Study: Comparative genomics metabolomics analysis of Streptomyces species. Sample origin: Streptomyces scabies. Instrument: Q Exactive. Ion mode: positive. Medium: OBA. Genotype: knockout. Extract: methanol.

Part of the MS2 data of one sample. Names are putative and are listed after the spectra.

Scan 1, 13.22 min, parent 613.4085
79.055 21 "C6H7+"
81.070 52 "C6H9+"
91.055 23 "C7H7+"
93.070 60 "C7H9+"
95.050 30 "C6H7O+"
95.086 100 "C7H11+"
99.081 66
105.070 37 "C8H9+"
107.086 75 "C8H11+"
109.065 32 "C7H9O+"
109.102 85 "C8H13+"
111.081 17
119.086 46 "C9H11+"
121.065 26 "C8H9O+"
121.101 66 "C9H13+"
123.081 52 "C8H11O+"
123.117 25 "C9H15+"
125.096 17 "C8H13O+"
127.112 19
131.086 26 "C10H11+"
133.101 48 "C10H13+"
135.080 28 "C9H11O+"
135.117 20 "C10H15+"
137.096 51 "C9H13O+"
143.086 22 "C11H11+"
145.101 36 "C11H13+"
147.117 25 "C11H15+"
149.096 23 "C10H13O+"
157.101 21 "C12H13+"
159.117 25 "C12H15+"
161.096 45 "C11H13O+"
161.132 19 "C12H17+"
163.112 20 "C11H15O+"
171.117 19 "C13H15+"
173.132 45 "C13H17+"
219.138 19
Scan 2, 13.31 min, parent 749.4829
79.055 11 "C6H7+"
81.071 17 "C6H9+"
83.086 9 "C6H11+"
85.065 7 "C5H9O+"
91.055 7 "C7H7+"
93.070 20 "C7H9+"
95.086 18 "C7H11+"
97.065 10 "C6H9O+"
99.081 9 "C6H11O+"
105.071 9 "C8H9+"
107.086 73 "C8H11+"
109.065 19 "C7H9O+"
109.102 18 "C8H13+"
119.086 10 "C9H11+"
121.101 13 "C9H13+"
123.081 36 "C8H11O+"
125.096 100 "C8H13O+"
131.086 8 "C10H11+"
133.101 12 "C10H13+"
135.081 20 "C9H11O+"
135.117 10 "C10H15+"
137.096 10 "C9H13O+"
149.096 76 "C10H13O+"
151.112 7 "C10H15O+"
153.091 36 "C9H13O2+"
159.117 8 "C12H15+"
161.133 7 "C12H17+"
163.112 12 "C11H15O+"
165.091 6 "C10H13O2+"
171.102 15 "C9H15O3+"
177.128 7 "C12H17O+"
247.169 20 "C16H23O2+"
263.165 7 "C16H23O3+"
319.226 8
331.226 9
639.424 9
Scan 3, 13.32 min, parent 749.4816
79.055 9 "C6H7+"
81.071 16 "C6H9+"
83.086 11 "C6H11+"
91.055 7 "C7H7+"
93.070 17 "C7H9+"
95.086 19 "C7H11+"
97.065 9 "C6H9O+"
99.081 9 "C6H11O+"
105.070 10 "C8H9+"
107.086 69 "C8H11+"
109.065 19 "C7H9O+"
109.102 21 "C8H13+"
111.081 9 "C7H11O+"
119.086 14 "C9H11+"
121.102 16 "C9H13+"
123.081 37 "C8H11O+"
125.096 100 "C8H13O+"
131.086 8 "C10H11+"
133.101 14 "C10H13+"
135.081 21 "C9H11O+"
135.117 8 "C10H15+"
137.096 10 "C9H13O+"
145.102 8 "C11H13+"
149.096 77 "C10H13O+"
151.112 7 "C10H15O+"
153.091 33 "C9H13O2+"
159.117 10 "C12H15+"
161.132 8 "C12H17+"
163.112 10 "C11H15O+"
171.102 16 "C9H15O3+"
207.138 7 "C13H19O2+"
223.132 7 "C13H19O3+"
247.169 21 "C16H23O2+"
319.227 7 "C20H31O3+"
331.226 7
639.426 9 "C39H59O7+"
Scan 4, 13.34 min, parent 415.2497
79.055 33 "C6H7+"
81.071 85 "C6H9+"
83.086 18 "C6H11+"
91.055 33 "C7H7+"
93.070 84 "C7H9+"
95.050 45 "C6H7O+"
95.086 88 "C7H11+"
105.070 60 "C8H9+"
107.086 100 "C8H11+"
109.065 52 "C7H9O+"
109.102 55 "C8H13+"
119.086 88 "C9H11+"
121.065 39 "C8H9O+"
121.101 67 "C9H13+"
123.081 42 "C8H11O+"
131.086 26 "C10H11+"
133.101 77 "C10H13+"
135.081 19 "C9H11O+"
135.117 39 "C10H15+"
137.096 25 "C9H13O+"
143.086 31 "C11H11+"
145.101 48 "C11H13+"
147.117 30 "C11H15+"
149.096 21 "C10H13O+"
151.112 20 "C10H15O+"
159.117 22 "C12H15+"
161.096 64 "C11H13O+"
161.133 25 "C12H17+"
163.112 21 "C11H15O+"
167.070 33 "C9H11O3+"
171.117 19 "C13H15+"
173.133 29 "C13H17+"
175.148 18 "C13H19+"
177.164 17 "C13H21+"
191.143 18 "C13H19O+"
219.138 20 "C14H19O2+"
Scan 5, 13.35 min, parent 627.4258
79.055 17 "C6H7+"
81.070 50 "C6H9+"
83.086 21 "C6H11+"
91.055 20 "C7H7+"
93.070 55 "C7H9+"
95.050 32 "C6H7O+"
95.086 93 "C7H11+"
97.065 17
99.081 67
105.070 32 "C8H9+"
107.086 61 "C8H11+"
109.065 29 "C7H9O+"
109.102 52 "C8H13+"
111.081 21 "C7H11O+"
119.086 44 "C9H11+"
121.065 23 "C8H9O+"
121.101 59 "C9H13+"
123.081 27 "C8H11O+"
123.117 37 "C9H15+"
131.086 21 "C10H11+"
133.101 36 "C10H13+"
135.081 29 "C9H11O+"
135.117 19 "C10H15+"
137.096 65
139.112 19 "C9H15O+"
141.127 17
143.086 17 "C11H11+"
145.101 30 "C11H13+"
147.117 25 "C11H15+"
159.117 22 "C12H15+"
161.096 35 "C11H13O+"
161.132 16 "C12H17+"
173.132 29 "C13H17+"
219.138 17
443.239 23
627.423 100 "C38H59O7+ (precursor)"
Scan 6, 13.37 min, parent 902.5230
151.073 3
196.058 17 "C7H11NNaO4+"
205.120 5 "C11H18NaO2+"
378.189 52 "C18H29NNaO6+"
392.204 5 "C19H31NNaO6+"
396.200 5 "C18H31NNaO7+"
399.252 4 "C23H36NaO4+"
410.213 5 "C28H28NO2+"
471.308 4
483.273 4
501.281 5
515.298 100 "C28H44NaO7+"
529.314 5 "C29H46NaO7+"
902.523 49 "C47H77NNaO14+ (precursor)"
Scan 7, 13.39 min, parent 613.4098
79.055 22 "C6H7+"
81.070 57 "C6H9+"
91.055 22 "C7H7+"
93.070 61 "C7H9+"
95.050 29 "C6H7O+"
95.086 100 "C7H11+"
99.081 57
105.070 37 "C8H9+"
107.086 62 "C8H11+"
109.065 29 "C7H9O+"
109.102 84 "C8H13+"
111.081 20
119.086 51 "C9H11+"
121.065 21 "C8H9O+"
121.101 59 "C9H13+"
123.081 51 "C8H11O+"
123.117 24 "C9H15+"
125.096 17 "C8H13O+"
131.086 27 "C10H11+"
133.101 42 "C10H13+"
135.081 23 "C9H11O+"
135.117 23 "C10H15+"
137.096 46 "C9H13O+"
143.086 17 "C11H11+"
145.101 36 "C11H13+"
147.117 22 "C11H15+"
149.096 19 "C10H13O+"
149.133 16 "C11H17+"
157.102 18 "C12H13+"
159.117 21 "C12H15+"
161.096 38 "C11H13O+"
161.132 17 "C12H17+"
163.112 16 "C11H15O+"
171.117 19 "C13H15+"
173.132 36 "C13H17+"
187.148 17 "C14H19+"
Scan 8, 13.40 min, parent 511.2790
81.070 50 "C6H9+"
83.086 24 "C6H11+"
91.055 27 "C7H7+"
93.070 30 "C7H9+"
95.086 39 "C7H11+"
97.102 17 "C7H13+"
100.040 58 "C4H6NO2+"
105.070 15 "C8H9+"
107.086 26 "C8H11+"
109.102 58 "C8H13+"
119.086 15 "C9H11+"
121.101 33 "C9H13+"
123.117 22 "C9H15+"
133.101 16 "C10H13+"
142.050 21 "C6H8NO3+"
144.029 24 "C5H6NO4+"
149.132 22 "C11H17+"
154.050 33 "C7H8NO3+"
159.117 15 "C12H15+"
251.179 36 "C19H23+"
269.190 36 "C19H25O+"
279.174 23 "C20H23O+"
293.190 16 "C21H25O+"
295.169 15 "C20H23O2+"
299.258 23
321.185 30 "C22H25O2+"
352.191 53 "C22H26NO3+"
374.211 29 "C25H28NO2+"
375.196 15 "C25H27O3+"
392.222 39 "C25H30NO3+"
402.207 34 "C26H28NO3+"
420.217 100 "C26H30NO4+ (C3H9NO2 lost)"
437.244 15 "C26H33N2O4+ (C3H6O2 lost)"
438.228 62 "C26H32NO5+ (C3H7NO lost)"
475.259 24 "C29H35N2O4+ (2 H2O lost)"
493.268 60

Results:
1 (613.4085): Level 3: related to the [M+H]+ ion of carbenoxolone, CC1(C(=O)O)CCC2(C)CCC3(C)C(=CC(=O)C4C5(C)CCC(OC(=O)CCC(=O)O)C(C)(C)C5CCC43C)C2C1, with +C3H6 (+42.0470 Da). Ion C37H57O7+, neutral C37H56O7. The formula is firmer than the structure.
2 (749.4829): Ion formula C42H69O11+; adduct and structure open.
3 (749.4816): Ion formula C42H69O11+; adduct and structure open.
4 (415.2497): Ion formula C25H35O5+; adduct and structure open.
5 (627.4258): Level 3: related to the [M+H]+ ion of carbenoxolone, CC1(C(=O)O)CCC2(C)CCC3(C)C(=CC(=O)C4C5(C)CCC(OC(=O)CCC(=O)O)C(C)(C)C5CCC43C)C2C1, with +C4H8 (+56.0626 Da). Likely C38H58O7, observed as [M+H]+. The scaffold is a hypothesis.
6 (902.5230): Likely formula C47H77NO14 ([M+Na]+, ion C47H77NNaO14+).
7 (613.4098): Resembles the [M+H]+ spectrum of carbenoxolone (CC1(C(=O)O)CCC2(C)CCC3(C)C(=CC(=O)C4C5(C)CCC(OC(=O)CCC(=O)O)C(C)(C)C5CCC43C)C2C1, m/z 571.3629); the precursor differs by +C3H6. That gives C37H56O7 ([M+H]+). The link is tentative.
8 (511.2790): Likely formula C29H38N2O6 ([M+H]+, ion C29H39N2O6+).
Candidates for C29H38N2O6 [M+H]+, with the chance of each: Maltophilin, CCC1CC2CC3C4CC=CC(=O)NCCC(O)C5NC(=O)C(=C(O)C=CC4CC(=O)C3C2C1C)C5=O, p=10% | none of these, p=90%
